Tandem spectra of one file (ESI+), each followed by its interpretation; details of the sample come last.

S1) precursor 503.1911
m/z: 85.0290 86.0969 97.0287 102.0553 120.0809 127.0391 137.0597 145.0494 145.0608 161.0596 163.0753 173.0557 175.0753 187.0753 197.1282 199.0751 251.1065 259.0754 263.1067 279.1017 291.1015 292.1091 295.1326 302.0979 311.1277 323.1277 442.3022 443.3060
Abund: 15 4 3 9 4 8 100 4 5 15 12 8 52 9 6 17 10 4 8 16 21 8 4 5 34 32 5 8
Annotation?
Composition C26H31O10+; not identified further. Retention 556 s.
Peak assignments: 323.1277: C20H19O4+ | 311.1277: C19H19O4+ | 291.1015: C19H15O3+ | 279.1017: C18H15O3+ | 263.1067: C18H15O2+ | 251.1065: C17H15O2+ | 199.0751: C13H11O2+ | 187.0753: C12H11O2+ | 175.0753: C11H11O2+ | 163.0753: C10H11O2+ | 161.0596: C10H9O2+ | 145.0494: C6H9O4+ | 137.0597: C8H9O2+ | 127.0391: C6H7O3+ | 85.0290: C4H5O2+

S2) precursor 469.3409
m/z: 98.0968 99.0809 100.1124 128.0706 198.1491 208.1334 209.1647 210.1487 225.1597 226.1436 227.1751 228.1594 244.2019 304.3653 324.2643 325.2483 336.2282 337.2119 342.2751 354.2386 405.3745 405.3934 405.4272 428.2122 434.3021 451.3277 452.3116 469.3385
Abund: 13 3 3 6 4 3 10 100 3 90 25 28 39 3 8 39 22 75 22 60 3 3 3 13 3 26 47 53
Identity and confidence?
C24H45N4O5+; most likely C24H44N4O5 as [M+H]+. No structure assigned. Likely class: Fatty Acyls. Retention 538 s.
Peak assignments: 469.3385: C24H45N4O5+ precursor | 452.3116: C24H42N3O5+ | 451.3277: C24H43N4O4+ | 354.2386: C18H32N3O4+ | 342.2751: C18H36N3O3+ | 337.2119: C18H29N2O4+ | 336.2282: C18H30N3O3+ | 325.2483: C18H33N2O3+ | 324.2643: C18H34N3O2+ | 244.2019: C12H26N3O2+ | 228.1594: C12H22NO3+ | 227.1751: C12H23N2O2+ | 226.1436: C12H20NO3+ | 210.1487: C12H20NO2+ | 209.1647: C12H21N2O+ | 128.0706: C6H10NO2+ | 98.0968: C6H12N+

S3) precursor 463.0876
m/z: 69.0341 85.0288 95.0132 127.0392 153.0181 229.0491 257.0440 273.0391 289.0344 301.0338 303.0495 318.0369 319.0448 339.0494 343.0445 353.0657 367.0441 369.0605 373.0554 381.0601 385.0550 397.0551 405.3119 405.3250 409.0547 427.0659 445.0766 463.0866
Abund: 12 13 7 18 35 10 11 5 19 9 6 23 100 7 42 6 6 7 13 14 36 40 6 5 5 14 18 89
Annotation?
Composition C21H19O12+; not identified further. Retention 571 s.
Peak assignments: 463.0866: C21H19O12+ precursor | 445.0766: C21H17O11+ | 427.0659: C21H15O10+ | 409.0547: C21H13O9+ | 397.0551: C20H13O9+ | 385.0550: C19H13O9+ | 381.0601: C20H13O8+ | 373.0554: C18H13O9+ | 369.0605: C19H13O8+ | 367.0441: C19H11O8+ | 353.0657: C19H13O7+ | 343.0445: C17H11O8+ | 339.0494: C18H11O7+ | 319.0448: C15H11O8+ | 318.0369: C15H10O8+• | 303.0495: C15H11O7+ | 301.0338: C15H9O7+ | 289.0344: C14H9O7+ | 273.0391: C14H9O6+ | 257.0440: C14H9O5+ | 229.0491: C13H9O4+ | 153.0181: C7H5O4+ | 127.0392: C6H7O3+ | 95.0132: C5H3O2+ | 85.0288: C4H5O2+ | 69.0341: C4H5O+

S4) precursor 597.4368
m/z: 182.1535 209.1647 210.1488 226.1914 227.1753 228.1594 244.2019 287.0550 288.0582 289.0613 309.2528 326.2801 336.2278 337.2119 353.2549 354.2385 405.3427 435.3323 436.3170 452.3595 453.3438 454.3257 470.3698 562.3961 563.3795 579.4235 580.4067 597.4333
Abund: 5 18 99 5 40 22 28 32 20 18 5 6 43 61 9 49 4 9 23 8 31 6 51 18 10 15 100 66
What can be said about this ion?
C30H57N6O6+; most likely C30H56N6O6 as [M+H]+. No structure assigned. Likely class: Fatty Acyls. Retention 538 s.
Peak assignments: 597.4333: C30H57N6O6+ precursor | 580.4067: C30H54N5O6+ | 579.4235: C30H55N6O5+ | 562.3961: C30H52N5O5+ | 470.3698: C24H48N5O4+ | 453.3438: C24H45N4O4+ | 452.3595: C24H46N5O3+ | 436.3170: C24H42N3O4+ | 435.3323: C24H43N4O3+ | 405.3427: C20H45N4O4+ | 354.2385: C18H32N3O4+ | 353.2549: C18H33N4O3+ | 337.2119: C18H29N2O4+ | 336.2278: C18H30N3O3+ | 326.2801: C18H36N3O2+ | 287.0550: C15H11O6+ | 244.2019: C12H26N3O2+ | 228.1594: C12H22NO3+ | 227.1753: C12H23N2O2+ | 226.1914: C12H24N3O+ | 210.1488: C12H20NO2+ | 209.1647: C12H21N2O+ | 182.1535: C11H20NO+
Candidates for C30H56N6O6 [M+H]+, with the chance of each: 0.14 NC(=O)CCCCC(=O)NCCCCCCNC(=O)CCCCC(=O)NCCCCCCNC(=O)CCCCC(N)=O (in silico) | 0.86 none of these

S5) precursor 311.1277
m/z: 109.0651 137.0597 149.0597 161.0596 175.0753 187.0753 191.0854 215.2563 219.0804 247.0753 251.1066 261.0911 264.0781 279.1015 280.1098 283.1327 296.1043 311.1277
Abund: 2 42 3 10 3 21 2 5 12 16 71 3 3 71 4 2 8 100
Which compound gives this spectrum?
Composition C19H19O4+; not identified further. May be an in-source fragment of S1. Retention 558 s.
Peak assignments: 311.1277: C19H19O4+ precursor | 296.1043: C18H16O4+• | 279.1015: C18H15O3+ | 251.1066: C17H15O2+ | 247.0753: C17H11O2+ | 219.0804: C16H11O+ | 187.0753: C12H11O2+ | 161.0596: C10H9O2+ | 137.0597: C8H9O2+

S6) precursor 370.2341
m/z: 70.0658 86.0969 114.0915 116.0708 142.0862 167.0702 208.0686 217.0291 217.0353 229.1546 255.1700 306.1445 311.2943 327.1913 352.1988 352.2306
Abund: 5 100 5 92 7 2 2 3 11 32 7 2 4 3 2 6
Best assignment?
C18H32N3O5+; most likely C18H31N3O5 as [M+H]+. No structure assigned. Likely class: Carboxylic acids and derivatives. Retention 569 s.
Peak assignments: 255.1700: C13H23N2O3+ | 229.1546: C11H21N2O3+ | 142.0862: C7H12NO2+ | 116.0708: C5H10NO2+ | 114.0915: C6H12NO+ | 86.0969: C5H12N+ | 70.0658: C4H8N+

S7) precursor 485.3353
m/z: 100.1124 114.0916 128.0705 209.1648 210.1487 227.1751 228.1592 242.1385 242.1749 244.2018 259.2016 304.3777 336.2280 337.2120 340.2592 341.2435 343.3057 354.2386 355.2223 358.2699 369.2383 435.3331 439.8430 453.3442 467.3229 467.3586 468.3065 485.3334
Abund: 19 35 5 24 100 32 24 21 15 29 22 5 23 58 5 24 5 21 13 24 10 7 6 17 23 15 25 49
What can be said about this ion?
C24H45N4O6+; most likely C24H44N4O6 as [M+H]+. No structure assigned. Retention 524 s.
Peak assignments: 485.3334: C24H45N4O6+ precursor | 468.3065: C24H42N3O6+ | 467.3229: C24H43N4O5+ | 369.2383: C19H33N2O5+ | 358.2699: C18H36N3O4+ | 355.2223: C18H31N2O5+ | 354.2386: C18H32N3O4+ | 343.3057: C18H39N4O2+ | 341.2435: C18H33N2O4+ | 340.2592: C18H34N3O3+ | 337.2120: C18H29N2O4+ | 336.2280: C18H30N3O3+ | 259.2016: C13H27N2O3+ | 244.2018: C12H26N3O2+ | 242.1749: C13H24NO3+ | 242.1385: C12H20NO4+ | 228.1592: C12H22NO3+ | 227.1751: C12H23N2O2+ | 210.1487: C12H20NO2+ | 209.1648: C12H21N2O+ | 128.0705: C6H10NO2+ | 114.0916: C6H12NO+ | 100.1124: C6H14N+

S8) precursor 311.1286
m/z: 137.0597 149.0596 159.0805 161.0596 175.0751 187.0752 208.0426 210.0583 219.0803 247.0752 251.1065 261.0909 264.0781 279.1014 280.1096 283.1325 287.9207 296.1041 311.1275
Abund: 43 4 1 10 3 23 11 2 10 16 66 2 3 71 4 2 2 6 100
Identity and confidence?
Composition C19H19O4+; not identified further. May be an in-source fragment. Retention 515 s.
Peak assignments: 311.1275: C19H19O4+ precursor | 279.1014: C18H15O3+ | 251.1065: C17H15O2+ | 247.0752: C17H11O2+ | 219.0803: C16H11O+ | 187.0752: C12H11O2+ | 161.0596: C10H9O2+ | 149.0596: C9H9O2+ | 137.0597: C8H9O2+

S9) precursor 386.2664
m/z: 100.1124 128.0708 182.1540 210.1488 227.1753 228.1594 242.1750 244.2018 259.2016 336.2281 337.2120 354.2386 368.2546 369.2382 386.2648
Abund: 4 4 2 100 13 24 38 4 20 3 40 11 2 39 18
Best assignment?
C19H36N3O5+; most likely C19H35N3O5 as [M+H]+. No structure assigned. Retention 541 s.
Peak assignments: 386.2648: C19H36N3O5+ precursor | 369.2382: C19H33N2O5+ | 354.2386: C18H32N3O4+ | 337.2120: C18H29N2O4+ | 259.2016: C13H27N2O3+ | 242.1750: C13H24NO3+ | 228.1594: C12H22NO3+ | 227.1753: C12H23N2O2+ | 210.1488: C12H20NO2+ | 128.0708: C6H10NO2+ | 100.1124: C6H14N+

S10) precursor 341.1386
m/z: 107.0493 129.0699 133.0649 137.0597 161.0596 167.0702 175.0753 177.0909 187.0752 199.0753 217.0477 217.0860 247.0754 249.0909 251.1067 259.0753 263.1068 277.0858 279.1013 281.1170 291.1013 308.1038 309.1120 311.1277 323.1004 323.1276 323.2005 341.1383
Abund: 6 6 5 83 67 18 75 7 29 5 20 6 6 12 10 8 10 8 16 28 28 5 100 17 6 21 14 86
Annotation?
Composition C20H21O5+; not identified further. Retention 560 s.
Peak assignments: 341.1383: C20H21O5+ precursor | 323.1276: C20H19O4+ | 311.1277: C19H19O4+ | 309.1120: C19H17O4+ | 291.1013: C19H15O3+ | 281.1170: C18H17O3+ | 279.1013: C18H15O3+ | 277.0858: C18H13O3+ | 263.1068: C18H15O2+ | 259.0753: C18H11O2+ | 251.1067: C17H15O2+ | 249.0909: C17H13O2+ | 247.0754: C17H11O2+ | 217.0860: C13H13O3+ | 199.0753: C13H11O2+ | 187.0752: C12H11O2+ | 177.0909: C11H13O2+ | 175.0753: C11H11O2+ | 167.0702: C9H11O3+ | 161.0596: C10H9O2+ | 137.0597: C8H9O2+ | 133.0649: C9H9O+ | 129.0699: C10H9+ | 107.0493: C7H7O+

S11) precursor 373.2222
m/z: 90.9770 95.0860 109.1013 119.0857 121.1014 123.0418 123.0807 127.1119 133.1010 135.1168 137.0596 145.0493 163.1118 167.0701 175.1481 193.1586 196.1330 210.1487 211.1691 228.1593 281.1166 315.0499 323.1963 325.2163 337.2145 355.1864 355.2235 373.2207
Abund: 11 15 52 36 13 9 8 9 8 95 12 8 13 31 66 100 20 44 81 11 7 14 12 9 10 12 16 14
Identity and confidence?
C19H33O7+; most likely C19H32O7 as [M+H]+. No structure assigned. Retention 563 s.
Peak assignments: 373.2207: C19H33O7+ precursor | 211.1691: C13H23O2+ | 193.1586: C13H21O+ | 175.1481: C13H19+ | 167.0701: C9H11O3+ | 163.1118: C11H15O+ | 145.0493: C6H9O4+ | 137.0596: C8H9O2+ | 135.1168: C10H15+ | 133.1010: C10H13+ | 127.1119: C8H15O+ | 123.0807: C8H11O+ | 121.1014: C9H13+ | 119.0857: C9H11+ | 109.1013: C8H13+ | 95.0860: C7H11+

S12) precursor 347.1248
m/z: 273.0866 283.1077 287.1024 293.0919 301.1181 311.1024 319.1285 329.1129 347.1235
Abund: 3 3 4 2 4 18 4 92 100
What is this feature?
C17H19N2O6+; most likely C17H18N2O6 as [M+H]+. No structure assigned. Retention 535 s.
Peak assignments: 347.1235: C17H19N2O6+ precursor | 329.1129: C17H17N2O5+ | 311.1024: C17H15N2O4+ | 301.1181: C16H17N2O4+ | 287.1024: C15H15N2O4+
Candidates for C17H18N2O6 [M+H]+, with the chance of each: 0.21 O=Cc1cc(CCC(=O)O)c(Cc2[nH]c(C=O)cc2CCC(=O)O)[nH]1 | 0.79 none of these

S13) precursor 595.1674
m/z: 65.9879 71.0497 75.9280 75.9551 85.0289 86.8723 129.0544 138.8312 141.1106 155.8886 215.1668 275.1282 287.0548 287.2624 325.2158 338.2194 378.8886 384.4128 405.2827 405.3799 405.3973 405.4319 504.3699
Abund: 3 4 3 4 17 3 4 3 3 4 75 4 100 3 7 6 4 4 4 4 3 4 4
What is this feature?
Composition C27H31O15+; not identified further. Likely class: Flavonoids. Retention 574 s.
Peak assignments: 287.0548: C15H11O6+ | 129.0544: C6H9O3+ | 85.0289: C4H5O2+

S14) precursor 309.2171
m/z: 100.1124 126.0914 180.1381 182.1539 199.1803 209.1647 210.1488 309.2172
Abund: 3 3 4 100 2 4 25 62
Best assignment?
C17H29N2O3+; most likely C17H28N2O3 as [M+H]+. No structure assigned. Retention 554 s.
Peak assignments: 309.2172: C17H29N2O3+ precursor | 210.1488: C12H20NO2+ | 182.1539: C11H20NO+ | 180.1381: C11H18NO+

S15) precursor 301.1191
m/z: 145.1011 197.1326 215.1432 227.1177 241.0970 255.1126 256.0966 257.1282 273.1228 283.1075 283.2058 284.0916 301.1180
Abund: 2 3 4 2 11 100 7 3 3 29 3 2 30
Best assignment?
Composition C16H17N2O4+; not identified further. Retention 575 s.
Peak assignments: 301.1180: C16H17N2O4+ precursor | 283.1075: C16H15N2O3+ | 256.0966: C15H14NO3+ | 255.1126: C15H15N2O2+ | 241.0970: C14H13N2O2+

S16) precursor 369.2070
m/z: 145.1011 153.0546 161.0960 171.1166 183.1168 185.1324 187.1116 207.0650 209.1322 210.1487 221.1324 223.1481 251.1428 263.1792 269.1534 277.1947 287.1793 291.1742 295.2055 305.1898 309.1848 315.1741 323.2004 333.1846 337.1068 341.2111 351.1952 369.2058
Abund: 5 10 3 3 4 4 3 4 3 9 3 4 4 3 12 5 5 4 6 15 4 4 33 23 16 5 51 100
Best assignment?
Composition C23H29O4+; not identified further. Retention 545 s.
Peak assignments: 369.2058: C23H29O4+ precursor | 351.1952: C23H27O3+ | 341.2111: C22H29O3+ | 333.1846: C23H25O2+ | 323.2004: C22H27O2+ | 315.1741: C23H23O+ | 309.1848: C21H25O2+ | 305.1898: C22H25O+ | 295.2055: C21H27O+ | 291.1742: C21H23O+ | 287.1793: C22H23+ | 277.1947: C21H25+ | 269.1534: C18H21O2+ | 263.1792: C20H23+ | 251.1428: C18H19O+ | 223.1481: C17H19+ | 221.1324: C17H17+ | 209.1322: C16H17+ | 207.0650: C11H11O4+ | 187.1116: C13H15O+ | 185.1324: C14H17+ | 183.1168: C14H15+ | 171.1166: C13H15+ | 161.0960: C11H13O+ | 153.0546: C8H9O3+ | 145.1011: C11H13+

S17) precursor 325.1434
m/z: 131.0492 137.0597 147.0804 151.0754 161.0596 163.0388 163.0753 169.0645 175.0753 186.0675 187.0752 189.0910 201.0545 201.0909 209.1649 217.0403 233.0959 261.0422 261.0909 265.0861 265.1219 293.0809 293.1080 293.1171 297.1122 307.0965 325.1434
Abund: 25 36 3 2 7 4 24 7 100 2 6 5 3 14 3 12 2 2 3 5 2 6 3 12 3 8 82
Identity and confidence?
Composition C20H21O4+; not identified further. Retention 560 s.
Peak assignments: 325.1434: C20H21O4+ precursor | 293.1171: C19H17O3+ | 265.0861: C17H13O3+ | 201.0909: C13H13O2+ | 189.0910: C12H13O2+ | 187.0752: C12H11O2+ | 175.0753: C11H11O2+ | 169.0645: C12H9O+ | 163.0753: C10H11O2+ | 163.0388: C9H7O3+ | 161.0596: C10H9O2+ | 137.0597: C8H9O2+ | 131.0492: C9H7O+
Candidates for C20H22O5 [M+H-H2O]+, with the chance of each: 0.10 COc1cc(C=CCOCC=Cc2ccc(O)c(OC)c2)ccc1O | 0.05 COc1cc(C2CCc3cc(C=CCO)cc(OC)c3O2)ccc1O | 0.85 none of these

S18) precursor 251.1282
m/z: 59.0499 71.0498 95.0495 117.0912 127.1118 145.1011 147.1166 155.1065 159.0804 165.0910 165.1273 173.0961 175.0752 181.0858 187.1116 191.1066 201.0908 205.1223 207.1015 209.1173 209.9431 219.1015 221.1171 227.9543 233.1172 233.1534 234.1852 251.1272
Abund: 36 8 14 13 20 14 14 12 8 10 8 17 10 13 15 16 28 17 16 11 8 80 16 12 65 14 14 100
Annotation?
C14H19O4+; most likely C14H18O4 as [M+H]+. No structure assigned. Retention 545 s.
Peak assignments: 251.1272: C14H19O4+ precursor | 233.1172: C14H17O3+ | 221.1171: C13H17O3+ | 219.1015: C13H15O3+ | 209.1173: C12H17O3+ | 207.1015: C12H15O3+ | 205.1223: C13H17O2+ | 201.0908: C13H13O2+ | 191.1066: C12H15O2+ | 187.1116: C13H15O+ | 181.0858: C10H13O3+ | 175.0752: C11H11O2+ | 173.0961: C12H13O+ | 165.1273: C11H17O+ | 165.0910: C10H13O2+ | 159.0804: C11H11O+ | 155.1065: C9H15O2+ | 147.1166: C11H15+ | 145.1011: C11H13+ | 127.1118: C8H15O+ | 117.0912: C6H13O2+ | 95.0495: C6H7O+ | 71.0498: C4H7O+ | 59.0499: C3H7O+

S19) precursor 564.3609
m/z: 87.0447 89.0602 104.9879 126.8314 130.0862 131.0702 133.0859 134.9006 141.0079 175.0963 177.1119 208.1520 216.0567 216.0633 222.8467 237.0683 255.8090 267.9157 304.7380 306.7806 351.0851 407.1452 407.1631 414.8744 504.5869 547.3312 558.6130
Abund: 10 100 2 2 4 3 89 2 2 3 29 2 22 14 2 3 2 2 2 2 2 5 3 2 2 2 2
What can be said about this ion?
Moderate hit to dodecaethylene glycol, OCCOCCOCCOCCOCCOCCOCCOCCOCCOCCOCCOCCO; C24H50O13 as [M+NH4]+. The formula is firmer than the structure. Class: Organic oxygen compounds > Organooxygen compounds. Retention 537 s.
Peak assignments: 547.3312: C24H51O13+ | 177.1119: C8H17O4+ | 175.0963: C8H15O4+ | 133.0859: C6H13O3+ | 131.0702: C6H11O3+ | 89.0602: C4H9O2+ | 87.0447: C4H7O2+

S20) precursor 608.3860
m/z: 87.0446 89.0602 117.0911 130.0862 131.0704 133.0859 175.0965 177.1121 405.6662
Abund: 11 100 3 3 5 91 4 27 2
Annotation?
Formula C26H54O14, ion [M+NH4]+. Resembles HO-PEG13-OH (OCCOCCOCCOCCOCCOCCOCCOCCOCCOCCOCCOCCOCCO) but not peak for peak; possibly an isomer. Retention 550 s.
Peak assignments: 177.1121: C8H17O4+ | 133.0859: C6H13O3+ | 117.0911: C6H13O2+ | 89.0602: C4H9O2+ | 87.0446: C4H7O2+

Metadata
Sample origin: Euploea core
Mass spectrometer: Q Exactive
Study design: Untargeted metabolomics of a gut segment (midgut, MG1) from the butterfly Euploea core.
Dataset: Euploeacore ECMG1gutsegment untargeted mzxml
MassIVE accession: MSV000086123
